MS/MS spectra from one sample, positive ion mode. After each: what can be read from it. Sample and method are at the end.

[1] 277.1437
{"peakList": [[81.034, 39, "C5H5O+"], [95.086, 20, "C7H11+"], [105.070, 20, "C8H9+"], [121.028, 100, "C7H5O2+"], [123.081, 33, "C8H11O+"], [137.060, 19, "C8H9O2+"], [149.060, 16, "C9H9O2+"], [151.076, 59, "C9H11O2+"], [155.107, 19, "C9H15O2+"], [165.091, 18, "C10H13O2+"], [185.096, 18, "C13H13O+"], [199.112, 35, "C14H15O+"], [201.127, 57, "C14H17O+"], [217.123, 30, "C14H17O2+"], [227.107, 27, "C15H15O2+"], [245.118, 47, "C15H17O3+"], [259.133, 22, "C16H19O3+"], [277.144, 46, "C16H21O4+ precursor"]]}
Identity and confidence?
Ion formula C16H21O4+; adduct and structure open. Estimated probability 1.00. RT = 8.7 min

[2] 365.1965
{"peakList": [[107.086, 25, "C8H11+"], [119.086, 23, "C9H11+"], [145.101, 28, "C11H13+"], [149.096, 26, "C10H13O+"], [157.101, 29, "C12H13+"], [159.117, 25, "C12H15+"], [171.117, 25, "C13H15+"], [213.128, 25, "C15H17O+"], [227.107, 25], [227.144, 24, "C16H19O+"], [255.139, 32, "C17H19O2+"], [269.154, 25, "C18H21O2+"], [273.148, 30, "C17H21O3+"], [287.164, 40, "C18H23O3+"], [315.160, 36, "C19H23O4+"], [333.170, 100, "C19H25O5+"], [347.185, 36, "C20H27O5+"], [365.196, 40, "C20H29O6+ precursor"]]}
Annotation?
Ion formula C20H29O6+; adduct and structure open. Estimated probability 0.99. RT = 8.7 min

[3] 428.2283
{"peakList": [[135.081, 39, "C9H11O+"], [241.123, 48], [255.139, 36], [259.133, 38], [273.149, 40], [283.133, 35, "C18H19O3+"], [287.128, 43], [301.144, 63, "C18H21O4+"], [315.160, 44, "C19H23O4+"], [319.154, 56, "C18H23O5+"], [329.138, 49, "C19H21O5+"], [333.170, 64, "C19H25O5+"], [347.149, 52, "C19H23O6+"], [351.181, 38, "C19H27O6+"], [361.164, 63, "C20H25O6+"], [379.176, 100, "C20H27O7+"], [393.191, 41, "C21H29O7+"], [411.205, 36]]}
Annotation?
C21H34NO8+; most likely C21H30O8 as [M+NH4]+. No structure assigned. Estimated probability 0.95. RT = 8.7 min

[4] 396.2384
{"peakList": [[195.123, 72, "C8H19O5+"], [231.138, 46, "C15H19O2+"], [259.133, 50], [277.144, 66, "C16H21O4+"], [283.170, 54, "C19H23O2+"], [287.128, 53], [287.164, 42, "C18H23O3+"], [301.144, 70, "C18H21O4+"], [301.180, 68, "C19H25O3+"], [319.154, 61, "C18H23O5+"], [329.138, 42], [329.175, 95, "C20H25O4+"], [347.149, 90], [347.186, 86, "C20H27O5+"], [361.164, 54], [361.202, 100, "C21H29O5+"], [379.174, 71], [379.213, 64, "C21H31O6+"]]}
Identity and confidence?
C21H34NO6+; most likely C21H30O6 as [M+NH4]+. No structure assigned. Estimated probability 0.95. RT = 8.7 min

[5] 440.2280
{"peakList": [[89.060, 22, "C4H9O2+"], [97.101, 45, "C7H13+"], [107.086, 20, "C8H11+"], [117.055, 68, "C5H9O3+"], [125.096, 72, "C8H13O+"], [139.112, 32, "C9H15O+"], [157.123, 100, "C9H17O2+"], [171.138, 37, "C10H19O2+"], [267.143, 29], [285.149, 23], [313.144, 24, "C19H21O4+"], [331.154, 20, "C19H23O5+"], [345.170, 31, "C20H25O5+"], [359.149, 19, "C20H23O6+"], [373.165, 30, "C21H25O6+"], [391.176, 43, "C21H27O7+"], [405.188, 22], [423.203, 23]]}
What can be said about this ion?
C22H34NO8+; most likely C22H30O8 as [M+NH4]+. No structure assigned. Estimated probability 0.97. RT = 8.7 min

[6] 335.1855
{"peakList": [[107.086, 53, "C8H11+"], [119.086, 39, "C9H11+"], [159.117, 48, "C12H15+"], [197.097, 39], [215.107, 57, "C14H15O2+"], [229.123, 58, "C15H17O2+"], [243.101, 44], [243.138, 46, "C16H19O2+"], [257.118, 40, "C16H17O3+"], [257.154, 61, "C17H21O2+"], [275.128, 43, "C16H19O4+"], [275.165, 41, "C17H23O3+"], [285.149, 47, "C18H21O3+"], [289.180, 40, "C18H25O3+"], [303.123, 47], [303.160, 80, "C18H23O4+"], [317.175, 64, "C19H25O4+"], [335.185, 100, "C19H27O5+ precursor"]]}
What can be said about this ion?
Ion formula C19H27O5+; adduct and structure open. Estimated probability 1.00. RT = 8.8 min

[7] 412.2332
{"peakList": [[257.118, 39], [257.154, 53], [267.139, 39, "C18H19O2+"], [271.133, 40], [285.149, 58, "C18H21O3+"], [299.165, 48, "C19H23O3+"], [303.123, 54], [303.159, 48, "C18H23O4+"], [317.138, 47, "C18H21O5+"], [317.175, 71, "C19H25O4+"], [331.154, 48, "C19H23O5+"], [335.149, 42, "C18H23O6+"], [335.186, 43, "C19H27O5+"], [345.170, 94, "C20H25O5+"], [363.143, 80], [363.181, 100, "C20H27O6+"], [377.196, 75, "C21H29O6+"], [395.213, 46]]}
Which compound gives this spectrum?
C21H34NO7+; most likely C21H30O7 as [M+NH4]+. No structure assigned. Estimated probability 0.94. RT = 8.8 min

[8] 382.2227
{"peakList": [[119.086, 19, "C9H11+"], [245.154, 20, "C16H21O2+"], [259.170, 23, "C17H23O2+"], [269.154, 31, "C18H21O2+"], [273.113, 19], [273.149, 23, "C17H21O3+"], [276.131, 22], [287.164, 48, "C18H23O3+"], [301.180, 26, "C19H25O3+"], [305.175, 36, "C18H25O4+"], [315.159, 51, "C19H23O4+"], [319.191, 27, "C19H27O4+"], [329.175, 25, "C20H25O4+"], [333.133, 25], [333.170, 56, "C19H25O5+"], [347.186, 100, "C20H27O5+"], [365.158, 19], [365.196, 79, "C20H29O6+"]]}
Which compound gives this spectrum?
C20H32NO6+; most likely C20H28O6 as [M+NH4]+. No structure assigned. Estimated probability 0.97. RT = 8.8 min

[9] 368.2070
{"peakList": [[171.117, 29, "C13H15+"], [213.128, 38], [231.138, 35, "C15H19O2+"], [241.123, 40, "C16H17O2+"], [245.154, 37, "C16H21O2+"], [255.139, 48, "C17H19O2+"], [259.133, 46, "C16H19O3+"], [273.149, 85, "C17H21O3+"], [287.164, 29, "C18H23O3+"], [291.159, 56, "C17H23O4+"], [301.143, 85, "C18H21O4+"], [305.175, 46, "C18H25O4+"], [319.117, 31], [319.154, 100, "C18H23O5+"], [324.196, 44], [333.170, 81, "C19H25O5+"], [333.206, 43], [351.180, 98, "C19H27O6+"]]}
What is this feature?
C19H30NO6+; most likely C19H26O6 as [M+NH4]+. No structure assigned. Estimated probability 0.97. RT = 8.8 min

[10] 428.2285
{"peakList": [[241.123, 52], [255.139, 46], [259.133, 55], [269.117, 38], [273.148, 59], [283.133, 43, "C18H19O3+"], [287.128, 41], [301.144, 82, "C18H21O4+"], [315.159, 48, "C19H23O4+"], [319.154, 61, "C18H23O5+"], [329.138, 48, "C19H21O5+"], [333.170, 72, "C19H25O5+"], [343.154, 37, "C20H23O5+"], [347.149, 50, "C19H23O6+"], [351.181, 46, "C19H27O6+"], [361.165, 82, "C20H25O6+"], [379.175, 100, "C20H27O7+"], [393.190, 48, "C21H29O7+"]]}
What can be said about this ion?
C21H34NO8+; most likely C21H30O8 as [M+NH4]+. No structure assigned. Estimated probability 0.97. RT = 8.8 min

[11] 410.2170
{"peakList": [[107.086, 32, "C8H11+"], [255.138, 42], [269.153, 34, "C18H21O2+"], [273.149, 36, "C17H21O3+"], [283.133, 42, "C18H19O3+"], [287.164, 33, "C18H23O3+"], [297.149, 34, "C19H21O3+"], [301.144, 49, "C18H21O4+"], [315.159, 59, "C19H23O4+"], [329.138, 33, "C19H21O5+"], [333.170, 56, "C19H25O5+"], [343.154, 69, "C20H23O5+"], [343.191, 36], [347.185, 41, "C20H27O5+"], [361.165, 100, "C20H25O6+"], [375.179, 62], [375.218, 43], [393.189, 69]]}
Which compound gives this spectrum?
C21H32NO7+; most likely C21H28O7 as [M+NH4]+. No structure assigned. Estimated probability 0.97. RT = 8.8 min

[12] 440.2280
{"peakList": [[107.086, 36, "C8H11+"], [119.086, 36, "C9H11+"], [133.101, 35, "C10H13+"], [135.081, 35, "C9H11O+"], [243.138, 35, "C16H19O2+"], [253.124, 37], [271.133, 43], [285.149, 52], [299.128, 40], [313.144, 67, "C19H21O4+"], [327.159, 39, "C20H23O4+"], [331.154, 55, "C19H23O5+"], [345.170, 79, "C20H25O5+"], [359.149, 39, "C20H23O6+"], [373.164, 61, "C21H25O6+"], [391.175, 100, "C21H27O7+"], [405.185, 55], [423.199, 40]]}
What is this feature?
C22H34NO8+; most likely C22H30O8 as [M+NH4]+. No structure assigned. Estimated probability 0.97. RT = 8.8 min

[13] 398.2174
{"peakList": [[201.128, 29, "C14H17O+"], [229.123, 38], [243.138, 38], [247.133, 27, "C15H19O3+"], [261.149, 30, "C16H21O3+"], [271.133, 52, "C17H19O3+"], [285.148, 32, "C18H21O3+"], [289.143, 49, "C17H21O4+"], [299.128, 29, "C18H19O4+"], [303.160, 55, "C18H23O4+"], [317.138, 38, "C18H21O5+"], [321.170, 41, "C18H25O5+"], [331.154, 58, "C19H23O5+"], [331.191, 30], [349.128, 39], [349.165, 100, "C19H25O6+"], [363.179, 47], [381.191, 50, "C20H29O7+"]]}
What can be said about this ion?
C20H32NO7+; most likely C20H28O7 as [M+NH4]+. No structure assigned. Estimated probability 0.97. RT = 8.8 min

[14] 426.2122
{"peakList": [[119.086, 35, "C9H11+"], [211.113, 36, "C15H15O+"], [257.118, 42], [271.133, 52], [299.128, 62, "C18H19O4+"], [299.165, 37, "C19H23O3+"], [303.159, 39, "C18H23O4+"], [317.139, 61, "C18H21O5+"], [331.154, 64, "C19H23O5+"], [331.191, 36, "C20H27O4+"], [345.133, 97, "C19H21O6+"], [349.165, 58, "C19H25O6+"], [359.148, 50, "C20H23O6+"], [359.186, 45], [377.159, 100, "C20H25O7+"], [377.197, 46], [391.168, 43], [409.180, 41]]}
Annotation?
C21H32NO8+; most likely C21H28O8 as [M+NH4]+. No structure assigned. Estimated probability 0.97. RT = 8.9 min

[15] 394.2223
{"peakList": [[107.086, 30, "C8H11+"], [119.086, 29, "C9H11+"], [239.144, 26], [243.139, 26, "C16H19O2+"], [257.153, 28, "C17H21O2+"], [271.169, 36, "C18H23O2+"], [281.154, 36, "C19H21O2+"], [285.149, 35, "C18H21O3+"], [299.164, 84, "C19H23O3+"], [313.180, 36, "C20H25O3+"], [317.175, 49, "C19H25O4+"], [327.159, 67, "C20H23O4+"], [331.191, 48, "C20H27O4+"], [341.174, 29], [345.170, 100, "C20H25O5+"], [359.186, 95, "C21H27O5+"], [377.158, 36], [377.197, 100, "C21H29O6+"]]}
What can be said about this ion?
C21H32NO6+; most likely C21H28O6 as [M+NH4]+. No structure assigned. Estimated probability 0.96. RT = 8.9 min

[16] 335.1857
{"peakList": [[107.086, 57, "C8H11+"], [119.086, 43, "C9H11+"], [145.101, 43, "C11H13+"], [171.117, 45, "C13H15+"], [173.096, 42, "C12H13O+"], [187.112, 43, "C13H15O+"], [197.096, 45], [201.128, 42, "C14H17O+"], [215.107, 48, "C14H15O2+"], [243.102, 58], [243.139, 46, "C16H19O2+"], [257.154, 63, "C17H21O2+"], [275.059, 48], [275.164, 100, "C17H23O3+"], [285.149, 40, "C18H21O3+"], [303.159, 82, "C18H23O4+"], [317.175, 61, "C19H25O4+"], [335.185, 77, "C19H27O5+ precursor"]]}
Best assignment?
Ion formula C19H27O5+; adduct and structure open. Estimated probability 1.00. RT = 8.9 min

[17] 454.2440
{"peakList": [[95.086, 54, "C7H11+"], [107.086, 54, "C8H11+"], [119.086, 51, "C9H11+"], [135.081, 44, "C9H11O+"], [267.138, 49], [281.153, 44], [299.164, 55], [309.148, 45, "C20H21O3+"], [327.159, 83, "C20H23O4+"], [341.175, 57, "C21H25O4+"], [345.171, 46, "C20H25O5+"], [359.186, 100, "C21H27O5+"], [373.164, 50, "C21H25O6+"], [377.155, 43], [387.182, 82, "C22H27O6+"], [405.142, 57], [405.196, 99], [419.207, 99, "C23H31O7+"]]}
What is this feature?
C23H36NO8+; most likely C23H32O8 as [M+NH4]+. No structure assigned. Estimated probability 0.95. RT = 8.9 min

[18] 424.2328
{"peakList": [[93.070, 36, "C7H9+"], [95.049, 37, "C6H7O+"], [109.065, 35, "C7H9O+"], [119.086, 34, "C9H11+"], [255.138, 36], [269.153, 43], [297.149, 55, "C19H21O3+"], [311.164, 37, "C20H23O3+"], [315.160, 39, "C19H23O4+"], [329.175, 69, "C20H25O4+"], [347.148, 37], [347.186, 43, "C20H27O5+"], [357.170, 70, "C21H25O5+"], [361.201, 36, "C21H29O5+"], [375.143, 49], [375.181, 100, "C21H27O6+"], [389.196, 75, "C22H29O6+"], [407.211, 54]]}
Best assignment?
C22H34NO7+; most likely C22H30O7 as [M+NH4]+. No structure assigned. Estimated probability 0.93. RT = 8.9 min

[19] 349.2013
{"peakList": [[107.086, 41, "C8H11+"], [119.086, 44, "C9H11+"], [121.101, 36, "C9H13+"], [133.101, 36, "C10H13+"], [157.101, 42, "C12H13+"], [211.112, 39], [229.123, 54, "C15H17O2+"], [243.139, 41, "C16H19O2+"], [257.117, 42], [257.154, 38, "C17H21O2+"], [271.133, 50, "C17H19O3+"], [271.169, 54, "C18H23O2+"], [289.144, 47, "C17H21O4+"], [299.165, 47, "C19H23O3+"], [317.139, 50], [317.175, 51, "C19H25O4+"], [331.190, 50, "C20H27O4+"], [349.201, 100, "C20H29O5+ precursor"]]}
Annotation?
Ion formula C20H29O5+; adduct and structure open. Estimated probability 1.00. RT = 8.9 min

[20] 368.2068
{"peakList": [[171.117, 29, "C13H15+"], [213.128, 43], [231.138, 37, "C15H19O2+"], [241.123, 41, "C16H17O2+"], [245.154, 45, "C16H21O2+"], [255.138, 36, "C17H19O2+"], [259.133, 51, "C16H19O3+"], [273.149, 93, "C17H21O3+"], [291.159, 49, "C17H23O4+"], [293.139, 29, "C16H21O5+"], [301.144, 71, "C18H21O4+"], [301.180, 30], [305.175, 46, "C18H25O4+"], [319.154, 100, "C18H23O5+"], [333.170, 84, "C19H25O5+"], [333.206, 49], [351.180, 80, "C19H27O6+"], [351.218, 29]]}
Annotation?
C19H30NO6+; most likely C19H26O6 as [M+NH4]+. No structure assigned. Estimated probability 0.96. RT = 8.9 min

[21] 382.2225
{"peakList": [[171.117, 32, "C13H15+"], [227.107, 31], [241.123, 30], [259.169, 32, "C17H23O2+"], [269.154, 41, "C18H21O2+"], [273.112, 32], [273.149, 38, "C17H21O3+"], [287.164, 73, "C18H23O3+"], [301.180, 37, "C19H25O3+"], [305.138, 38, "C17H21O5+"], [305.175, 42, "C18H25O4+"], [315.159, 59, "C19H23O4+"], [319.191, 46, "C19H27O4+"], [329.175, 35, "C20H25O4+"], [333.133, 44], [333.170, 100, "C19H25O5+"], [347.185, 98, "C20H27O5+"], [365.196, 79, "C20H29O6+"]]}
Which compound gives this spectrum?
C20H32NO6+; most likely C20H28O6 as [M+NH4]+. No structure assigned. Estimated probability 0.96. RT = 8.9 min

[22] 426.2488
{"peakList": [[89.060, 45, "C4H9O2+"], [183.138, 100, "C11H19O2+"], [257.117, 42], [271.133, 46], [299.128, 50], [299.164, 40, "C19H23O3+"], [313.180, 39, "C20H25O3+"], [317.139, 56], [331.154, 65, "C19H23O5+"], [331.191, 48, "C20H27O4+"], [349.165, 48, "C19H25O6+"], [359.148, 56], [359.186, 57, "C21H27O5+"], [377.159, 85], [377.197, 57, "C21H29O6+"], [391.168, 43], [391.218, 40], [409.181, 48]]}
What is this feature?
C22H36NO7+; most likely C22H32O7 as [M+NH4]+. No structure assigned. Estimated probability 0.91. RT = 8.9 min

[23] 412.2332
{"peakList": [[229.123, 36], [243.139, 43], [257.118, 38], [257.154, 51], [285.149, 65, "C18H21O3+"], [299.165, 54, "C19H23O3+"], [303.123, 47], [303.159, 51, "C18H23O4+"], [313.144, 35, "C19H21O4+"], [317.175, 70, "C19H25O4+"], [335.149, 38, "C18H23O6+"], [335.186, 41, "C19H27O5+"], [345.170, 86, "C20H25O5+"], [349.202, 35, "C20H29O5+"], [363.143, 66], [363.181, 100, "C20H27O6+"], [377.196, 67, "C21H29O6+"], [395.211, 48]]}
Best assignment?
C21H34NO7+; most likely C21H30O7 as [M+NH4]+. No structure assigned. Estimated probability 0.99. RT = 8.9 min

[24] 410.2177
{"peakList": [[119.086, 40, "C9H11+"], [241.123, 38], [255.139, 57], [283.133, 55, "C18H19O3+"], [287.164, 35, "C18H23O3+"], [297.149, 34, "C19H21O3+"], [301.144, 60, "C18H21O4+"], [315.159, 69, "C19H23O4+"], [329.138, 36, "C19H21O5+"], [329.175, 33, "C20H25O4+"], [333.170, 64, "C19H25O5+"], [343.154, 66, "C20H23O5+"], [343.192, 43], [347.185, 38, "C20H27O5+"], [361.165, 100, "C20H25O6+"], [375.179, 67], [375.218, 49], [393.191, 76, "C21H29O7+"]]}
Annotation?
C21H32NO7+; most likely C21H28O7 as [M+NH4]+. No structure assigned. Estimated probability 0.96. RT = 8.9 min

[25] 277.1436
{"peakList": [[81.034, 6, "C5H5O+"], [107.049, 10, "C7H7O+"], [109.065, 4], [135.080, 6, "C9H11O+"], [141.091, 4, "C8H13O2+"], [149.060, 25, "C9H9O2+"], [161.096, 5, "C11H13O+"], [175.112, 4], [185.096, 6, "C13H13O+"], [199.112, 4, "C14H15O+"], [203.107, 100, "C13H15O2+"], [217.122, 4, "C14H17O2+"], [245.117, 4], [259.133, 3], [277.144, 21, "C16H21O4+ precursor"]]}
Which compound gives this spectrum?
Ion formula C16H21O4+; adduct and structure open. Estimated probability 1.00. RT = 8.9 min

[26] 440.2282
{"peakList": [[107.086, 32, "C8H11+"], [109.065, 33, "C7H9O+"], [271.133, 36], [285.148, 40], [289.180, 80, "C18H25O3+"], [313.144, 66, "C19H21O4+"], [331.154, 49, "C19H23O5+"], [331.191, 33, "C20H27O4+"], [341.138, 34, "C20H21O5+"], [345.170, 58, "C20H25O5+"], [349.202, 47, "C20H29O5+"], [359.149, 38, "C20H23O6+"], [363.181, 34, "C20H27O6+"], [373.164, 57, "C21H25O6+"], [373.202, 35], [391.175, 100, "C21H27O7+"], [405.187, 51], [423.239, 41]]}
Which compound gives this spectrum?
C22H34NO8+; most likely C22H30O8 as [M+NH4]+. No structure assigned. Estimated probability 0.92. RT = 8.9 min

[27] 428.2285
{"peakList": [[107.086, 32, "C8H11+"], [227.108, 31, "C15H15O2+"], [231.138, 30, "C15H19O2+"], [241.124, 39], [255.138, 38], [259.133, 35], [269.117, 32], [273.149, 46], [287.128, 41], [301.144, 58, "C18H21O4+"], [315.160, 39, "C19H23O4+"], [319.154, 56, "C18H23O5+"], [329.138, 41, "C19H21O5+"], [333.170, 59, "C19H25O5+"], [347.148, 42, "C19H23O6+"], [361.165, 66, "C20H25O6+"], [379.176, 100, "C20H27O7+"], [393.191, 38, "C21H29O7+"]]}
Best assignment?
C21H34NO8+; most likely C21H30O8 as [M+NH4]+. No structure assigned. Estimated probability 0.95. RT = 9.0 min

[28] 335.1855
{"peakList": [[107.086, 100, "C8H11+"], [109.101, 27, "C8H13+"], [133.101, 28, "C10H13+"], [151.112, 70, "C10H15O+"], [153.055, 39, "C8H9O3+"], [199.112, 35, "C14H15O+"], [201.127, 29, "C14H17O+"], [215.107, 29, "C14H15O2+"], [229.123, 29, "C15H17O2+"], [243.138, 46, "C16H19O2+"], [257.154, 62, "C17H21O2+"], [275.164, 34, "C17H23O3+"], [285.149, 45, "C18H21O3+"], [300.168, 30], [303.159, 53, "C18H23O4+"], [317.175, 38, "C19H25O4+"], [318.178, 51], [335.186, 59, "C19H27O5+ precursor"]]}
Identity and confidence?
Ion formula C19H27O5+; adduct and structure open. Estimated probability 1.00. RT = 9.0 min

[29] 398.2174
{"peakList": [[229.123, 42], [243.138, 51], [261.149, 31, "C16H21O3+"], [271.133, 55, "C17H19O3+"], [285.149, 33, "C18H21O3+"], [285.185, 30, "C19H25O2+"], [289.143, 43, "C17H21O4+"], [303.159, 62, "C18H23O4+"], [317.140, 32], [321.170, 49, "C18H25O5+"], [331.154, 59, "C19H23O5+"], [331.191, 38], [335.185, 35, "C19H27O5+"], [349.165, 100, "C19H25O6+"], [349.202, 33], [363.176, 41], [363.218, 32], [381.192, 54, "C20H29O7+"]]}
What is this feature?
C20H32NO7+; most likely C20H28O7 as [M+NH4]+. No structure assigned. Estimated probability 0.94. RT = 9.0 min

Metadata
Source given for the study: Ocean Environmental Samples
Mass spectrometer: Q Exactive
Sample: method: Q Exactive
Title: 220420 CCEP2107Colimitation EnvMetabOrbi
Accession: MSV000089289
